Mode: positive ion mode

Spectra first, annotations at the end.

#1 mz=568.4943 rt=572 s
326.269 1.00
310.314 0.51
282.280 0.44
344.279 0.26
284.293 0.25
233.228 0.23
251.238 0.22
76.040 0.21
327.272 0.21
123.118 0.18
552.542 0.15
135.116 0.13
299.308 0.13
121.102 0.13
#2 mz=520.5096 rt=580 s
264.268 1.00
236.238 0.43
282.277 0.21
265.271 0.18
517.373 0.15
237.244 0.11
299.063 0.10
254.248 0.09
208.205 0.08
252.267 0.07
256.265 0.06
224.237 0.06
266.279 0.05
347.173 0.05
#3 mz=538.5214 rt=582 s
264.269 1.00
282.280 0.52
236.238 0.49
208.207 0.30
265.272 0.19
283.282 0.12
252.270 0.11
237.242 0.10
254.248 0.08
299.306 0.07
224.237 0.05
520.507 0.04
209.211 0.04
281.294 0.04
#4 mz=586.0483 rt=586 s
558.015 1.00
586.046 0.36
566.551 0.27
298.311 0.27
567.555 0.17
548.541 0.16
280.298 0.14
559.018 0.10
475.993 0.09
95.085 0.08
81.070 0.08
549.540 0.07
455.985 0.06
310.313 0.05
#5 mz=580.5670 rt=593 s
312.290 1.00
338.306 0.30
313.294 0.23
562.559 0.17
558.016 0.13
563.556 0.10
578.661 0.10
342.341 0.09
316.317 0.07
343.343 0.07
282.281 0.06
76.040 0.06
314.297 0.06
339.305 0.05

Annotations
1 (568.4943): Likely formula C34H65NO5 ([M+H]+, ion C34H66NO5+). Likely class: Carboxylic acids and derivatives.
Ranked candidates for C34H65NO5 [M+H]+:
- CC(C)CCCCCCCCCCCC(=O)OC(CCCCCCCCCCCC(C)C)CC(=O)NCC(=O)O 48%
- NAGly 15:0/17:0, CCCCCCCCCCCCCCC(=O)OC(CCCCCCCC)CCCCCCCC(=O)NCC(=O)O 15%
- not listed 37%
Peaks:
- 344.279 = C19H38NO4+
- 326.269 = C19H36NO3+
- 282.280 = C18H36NO+
- 251.238 = C17H31O+
- 123.118 = C9H15+
- 121.102 = C9H13+
- 76.040 = C2H6NO2+
2 (520.5096): Fragments are those of a ceramide. Mass fits Cer 34:1;O2, C34H67NO3, as [M+H-H2O]+.
Peaks:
- 264.268 = C18H34N+
- 254.248 = C16H32NO+
- 236.238 = C16H30N+
- 224.237 = C15H30N+
3 (538.5214): [M+H]+ of Cer 34:1;O2, C34H67NO3 (rule-based lipid annotation).
Peaks:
- 282.280 = C18H36NO+
- 264.269 = C18H34N+
- 254.248 = C16H32NO+
- 236.238 = C16H30N+
- 224.237 = C15H30N+
- 208.207 = C14H26N+
4 (586.0483): Not annotated.
5 (580.5670): Composition C37H74NO3+; not identified further.
Peaks:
- 338.306 = C21H40NO2+
- 312.290 = C19H38NO2+
- 76.040 = C2H6NO2+
